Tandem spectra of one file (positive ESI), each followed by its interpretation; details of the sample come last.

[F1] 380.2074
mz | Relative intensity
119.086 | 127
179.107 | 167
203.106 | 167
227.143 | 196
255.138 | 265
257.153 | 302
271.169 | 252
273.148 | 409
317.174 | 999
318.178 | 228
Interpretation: C20H30NO6+; most likely C20H26O6 as [M+NH4]+. No structure assigned. (p = 0.92). Elutes at 257 s.
Fragment ions: 119.086 C9H11+ | 179.107 C11H15O2+ | 203.106 C13H15O2+ | 227.143 C16H19O+ | 255.138 C17H19O2+ | 257.153 C17H21O2+ | 271.169 C18H23O2+ | 273.148 C17H21O3+ | 317.174 C19H25O4+ (CH5NO2 lost)

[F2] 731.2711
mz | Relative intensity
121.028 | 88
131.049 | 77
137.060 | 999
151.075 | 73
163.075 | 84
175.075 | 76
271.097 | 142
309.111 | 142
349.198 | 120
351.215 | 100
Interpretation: C40H43O13+; most likely C40H42O13 as [M+H]+. No structure assigned. (p = 0.93). Elutes at 248 s.
Fragment ions: 121.028 C7H5O2+ | 131.049 C9H7O+ | 151.075 C9H11O2+ | 163.075 C10H11O2+ | 175.075 C11H11O2+ | 271.097 C16H15O4+ | 309.111 C19H17O4+ | 351.215 C20H31O5+

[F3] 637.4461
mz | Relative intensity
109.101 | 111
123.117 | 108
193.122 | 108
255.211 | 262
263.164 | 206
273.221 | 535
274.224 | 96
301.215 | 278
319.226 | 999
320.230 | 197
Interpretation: Ion formula C40H61O6+; adduct and structure open. (p = 0.90). Elutes at 267 s.
Fragment ions: 109.101 C8H13+ | 123.117 C9H15+ | 193.122 C12H17O2+ | 255.211 C19H27+ | 263.164 C16H23O3+ | 273.221 C19H29O+ | 301.215 C20H29O2+ | 319.226 C20H31O3+

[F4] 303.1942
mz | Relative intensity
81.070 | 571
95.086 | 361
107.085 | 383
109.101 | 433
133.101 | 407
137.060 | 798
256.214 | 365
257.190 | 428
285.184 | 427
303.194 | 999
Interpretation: Ion formula C19H27O3+; adduct and structure open. (p = 0.99). Elutes at 256 s.
Fragment ions: 81.070 C6H9+ | 95.086 C7H11+ | 107.085 C8H11+ | 109.101 C8H13+ | 133.101 C10H13+ | 257.190 C18H25O+ (CH2O2 lost) | 285.184 C19H25O2+ (H2O lost) | 303.194 precursor

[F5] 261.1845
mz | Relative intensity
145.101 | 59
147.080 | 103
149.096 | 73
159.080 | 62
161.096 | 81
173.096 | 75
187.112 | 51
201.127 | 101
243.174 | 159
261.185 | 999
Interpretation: C17H25O2+; most likely C17H24O2 as [M+H]+. No structure assigned. (p = 0.85). Elutes at 242 s.
Fragment ions: 145.101 C11H13+ | 147.080 C10H11O+ | 149.096 C10H13O+ | 159.080 C11H11O+ | 161.096 C11H13O+ | 173.096 C12H13O+ (C5H12O lost) | 187.112 C13H15O+ (C4H10O lost) | 201.127 C14H17O+ (C3H8O lost) | 243.174 C17H23O+ (H2O lost) | 261.185 precursor

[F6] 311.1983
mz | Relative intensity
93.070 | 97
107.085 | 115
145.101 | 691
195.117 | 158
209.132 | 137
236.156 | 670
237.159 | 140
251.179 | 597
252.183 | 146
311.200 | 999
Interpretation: Ion formula C21H27O2+; adduct and structure open. (p = 1.00). Elutes at 268 s.
Candidates, with the chance of each: Methyl 7,15-dihydroxydehydroabietate, COC(=O)C1(C)CCCC2(C)c3ccc(C(C)(C)O)cc3C(O)CC12 as [M+H-2H2O]+ (20%) | COC(=O)C1(C)CCCC2(C)C1=CC(O)c1cc(C(C)C)ccc12 as [M+H-H2O]+ (17%) | not listed (63%)
Fragment ions: 93.070 C7H9+ | 107.085 C8H11+ | 145.101 C11H13+ | 195.117 C15H15+ | 209.132 C16H17+ | 236.156 C18H20+• | 251.179 C19H23+ (C2H4O2 lost) | 311.200 precursor

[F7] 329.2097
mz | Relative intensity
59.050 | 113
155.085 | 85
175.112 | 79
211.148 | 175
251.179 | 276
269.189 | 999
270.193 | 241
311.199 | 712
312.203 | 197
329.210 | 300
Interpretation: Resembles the [M+H-H2O]+ spectrum of 9-hydroxy-7-(2-hydroxypropan-2-yl)-1,4a-dimethyl-2,3,4,9,10,10a-hexahydrophenanthrene-1-carboxylic acid (CC(C)(O)c1ccc2c(c1)C(O)CC1C(C)(C(=O)O)CCCC21C, m/z 315.1955); the precursor differs by +CH2. Ion formula C21H29O3+. Suggests one more CH2 (methylated form or homolog). The scaffold is a hypothesis. Elutes at 268 s.
Fragment ions: 59.050 C3H7O+ | 155.085 C12H11+ | 175.112 C12H15O+ | 211.148 C16H19+ | 251.179 C19H23+ (C2H6O3 lost) | 269.189 C19H25O+ (C2H4O2 lost) | 311.199 C21H27O2+ (H2O lost) | 329.210 precursor

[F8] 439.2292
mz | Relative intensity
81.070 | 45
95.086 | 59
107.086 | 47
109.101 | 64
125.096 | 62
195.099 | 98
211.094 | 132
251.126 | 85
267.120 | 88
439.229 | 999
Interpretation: C21H36NaO8+; most likely C21H36O8 as [M+Na]+. No structure assigned. (p = 0.95). Elutes at 251 s.
Fragment ions: 81.070 C6H9+ | 95.086 C7H11+ | 107.086 C8H11+ | 109.101 C8H13+ | 125.096 C8H13O+ | 195.099 C9H16NaO3+ | 211.094 C9H16NaO4+ | 251.126 C12H20NaO4+ | 267.120 C12H20NaO5+ | 439.229 precursor

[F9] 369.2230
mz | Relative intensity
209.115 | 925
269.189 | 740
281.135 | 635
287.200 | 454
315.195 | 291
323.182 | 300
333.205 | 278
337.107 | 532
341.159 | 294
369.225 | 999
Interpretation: C18H34NaO6+; most likely C18H34O6 as [M+Na]+. No structure assigned. (p = 0.96). Elutes at 242 s.
Fragment ions: 209.115 C10H18NaO3+ | 281.135 C13H22NaO5+ (C5H12O lost) | 323.182 C16H28NaO5+ (C2H6O lost) | 369.225 precursor

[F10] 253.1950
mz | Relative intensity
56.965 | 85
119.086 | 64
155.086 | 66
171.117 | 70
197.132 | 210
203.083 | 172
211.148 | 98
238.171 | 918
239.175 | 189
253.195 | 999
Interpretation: Ion formula C19H25+; adduct and structure open. (p = 0.99). Elutes at 254 s.
Fragment ions: 119.086 C9H11+ | 155.086 C12H11+ (C7H14 lost) | 171.117 C13H15+ (C6H10 lost) | 197.132 C15H17+ (C4H8 lost) | 211.148 C16H19+ (C3H6 lost) | 238.171 C18H22+• | 253.195 precursor

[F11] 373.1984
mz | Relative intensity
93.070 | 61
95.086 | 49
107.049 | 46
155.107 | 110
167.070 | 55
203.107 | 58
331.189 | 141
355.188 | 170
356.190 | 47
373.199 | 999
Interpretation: C20H30NaO5+; most likely C20H30O5 as [M+Na]+. No structure assigned. (p = 0.93). Elutes at 243 s.
Fragment ions: 93.070 C7H9+ | 95.086 C7H11+ | 107.049 C7H7O+ | 155.107 C9H15O2+ | 167.070 C9H11O3+ | 203.107 C13H15O2+ | 331.189 C18H28NaO4+ (C2H2O lost) | 355.188 C20H28NaO4+ (H2O lost) | 373.199 precursor

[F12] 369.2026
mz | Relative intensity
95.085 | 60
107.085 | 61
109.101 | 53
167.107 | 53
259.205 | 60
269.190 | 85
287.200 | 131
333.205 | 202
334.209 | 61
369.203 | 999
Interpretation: C21H30NaO4+; most likely C21H30O4 as [M+Na]+. No structure assigned. (p = 0.96). Elutes at 268 s.
Candidates for C21H30O4 [M+Na]+, with the chance of each: Corticosterone, CC12CCC(=O)C=C1CCC1C2C(O)CC2(C)C(C(=O)CO)CCC12 (13%) | not listed (87%)
Fragment ions: 95.085 C7H11+ | 107.085 C8H11+ | 109.101 C8H13+ | 167.107 C10H15O2+ | 259.205 C18H27O+ | 269.190 C19H25O+ | 287.200 C19H27O2+ (C2H3NaO2 lost) | 333.205 C20H29O4+ (CHNa lost) | 369.203 precursor

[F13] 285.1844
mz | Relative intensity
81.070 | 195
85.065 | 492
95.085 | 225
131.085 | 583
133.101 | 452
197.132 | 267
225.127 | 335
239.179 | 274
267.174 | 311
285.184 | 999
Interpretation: Ion formula C19H25O2+; adduct and structure open. (p = 1.00). Elutes at 262 s.
Fragment ions: 81.070 C6H9+ | 85.065 C5H9O+ | 95.085 C7H11+ | 131.085 C10H11+ | 133.101 C10H13+ | 197.132 C15H17+ (C4H8O2 lost) | 225.127 C16H17O+ (C3H8O lost) | 239.179 C18H23+ (CH2O2 lost) | 267.174 C19H23O+ (H2O lost) | 285.184 precursor

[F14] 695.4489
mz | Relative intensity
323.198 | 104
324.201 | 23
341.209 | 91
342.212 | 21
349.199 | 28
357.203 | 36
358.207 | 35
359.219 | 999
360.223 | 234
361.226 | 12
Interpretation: Ion formula C40H64NaO8+; adduct and structure open. (p = 0.97). Elutes at 267 s.
Fragment ions: 323.198 C20H28NaO2+ | 341.209 C20H30NaO3+ | 359.219 C20H32NaO4+

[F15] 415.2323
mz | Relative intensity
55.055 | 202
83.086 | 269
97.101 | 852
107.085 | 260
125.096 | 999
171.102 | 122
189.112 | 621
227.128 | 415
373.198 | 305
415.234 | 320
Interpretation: Ion formula C21H35O8+; adduct and structure open. (p = 0.94). Elutes at 241 s.
Fragment ions: 55.055 C4H7+ | 83.086 C6H11+ | 97.101 C7H13+ | 107.085 C8H11+ | 125.096 C8H13O+ | 171.102 C9H15O3+ | 189.112 C9H17O4+ | 227.128 C12H19O4+ | 415.234 precursor

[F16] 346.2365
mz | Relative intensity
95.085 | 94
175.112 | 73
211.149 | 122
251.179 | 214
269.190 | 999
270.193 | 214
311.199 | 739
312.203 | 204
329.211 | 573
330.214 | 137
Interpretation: Ion formula C21H32NO3+; adduct and structure open. (p = 0.96). Elutes at 269 s.
Fragment ions: 95.085 C7H11+ | 175.112 C12H15O+ | 211.149 C16H19+ | 251.179 C19H23+ (C2H9NO3 lost) | 269.190 C19H25O+ (C2H7NO2 lost) | 311.199 C21H27O2+ (H2O + NH3 lost) | 329.211 C21H29O3+ (NH3 lost)

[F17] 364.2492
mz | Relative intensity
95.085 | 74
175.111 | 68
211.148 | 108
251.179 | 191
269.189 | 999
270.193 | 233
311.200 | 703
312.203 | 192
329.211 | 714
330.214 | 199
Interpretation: C21H34NO4+; most likely C21H30O4 as [M+NH4]+. No structure assigned. (p = 0.98). Elutes at 269 s.
Candidates for C21H30O4 [M+NH4]+, with the chance of each: Methyl 7,15-dihydroxydehydroabietate, COC(=O)C1(C)CCCC2(C)c3ccc(C(C)(C)O)cc3C(O)CC12 (15%) | not listed (85%)
Fragment ions: 95.085 C7H11+ | 175.111 C12H15O+ | 251.179 C19H23+ | 269.189 C19H25O+ (C2H9NO3 lost) | 311.200 C21H27O2+ (2 H2O + NH3 lost) | 329.211 C21H29O3+ (H2O + NH3 lost)

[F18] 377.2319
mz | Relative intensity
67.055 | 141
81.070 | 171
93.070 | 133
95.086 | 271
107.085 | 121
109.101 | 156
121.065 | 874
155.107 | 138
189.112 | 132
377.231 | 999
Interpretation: Best ion formula, uncertain: C22H33O5+. (p = 0.75). Elutes at 258 s.
Fragment ions: 67.055 C5H7+ | 81.070 C6H9+ | 93.070 C7H9+ | 95.086 C7H11+ | 107.085 C8H11+ | 109.101 C8H13+ | 155.107 C9H15O2+ | 189.112 C9H17O4+ | 377.231 precursor

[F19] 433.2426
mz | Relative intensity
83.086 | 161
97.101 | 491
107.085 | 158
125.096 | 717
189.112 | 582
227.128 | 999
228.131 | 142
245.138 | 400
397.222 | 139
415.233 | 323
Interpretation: Best ion formula, uncertain: C21H37O9+. Elutes at 241 s.
Fragment ions: 83.086 C6H11+ | 97.101 C7H13+ | 107.085 C8H11+ | 125.096 C8H13O+ | 189.112 C9H17O4+ | 227.128 C12H19O4+ | 245.138 C12H21O5+ | 397.222 C21H33O7+ (2 H2O lost) | 415.233 C21H35O8+ (H2O lost)

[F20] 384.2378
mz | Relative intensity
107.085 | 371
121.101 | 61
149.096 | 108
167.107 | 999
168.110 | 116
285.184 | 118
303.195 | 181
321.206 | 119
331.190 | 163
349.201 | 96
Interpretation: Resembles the [M+NH4]+ spectrum of 9-hydroxy-7-(2-hydroxypropan-2-yl)-1,4a-dimethyl-2,3,4,9,10,10a-hexahydrophenanthrene-1-carboxylic acid (CC(C)(O)c1ccc2c(c1)C(O)CC1C(C)(C(=O)O)CCCC21C, m/z 350.2326); the precursor differs by +H2O2. That gives C20H30O6 ([M+NH4]+). Most simply two hydroxyls across a double bond, position undetermined. Treat the relationship as a lead only. Elutes at 255 s.
Fragment ions: 107.085 C8H11+ | 121.101 C9H13+ | 149.096 C10H13O+ | 167.107 C10H15O2+ | 285.184 C19H25O2+ (CH9NO4 lost) | 303.195 C19H27O3+ (CH7NO3 lost) | 321.206 C19H29O4+ (CH5NO2 lost) | 331.190 C20H27O4+ (2 H2O + NH3 lost) | 349.201 C20H29O5+ (H2O + NH3 lost)

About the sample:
Organism: Mus musculus
Acquired on: Q Exactive
Study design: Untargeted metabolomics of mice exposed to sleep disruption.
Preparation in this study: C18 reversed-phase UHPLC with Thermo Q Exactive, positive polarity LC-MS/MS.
Treatment: sleep disruption (group not specified)
Strain: C57BL/6N
Method: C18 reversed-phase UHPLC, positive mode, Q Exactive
Data set: ONR MouseStudy
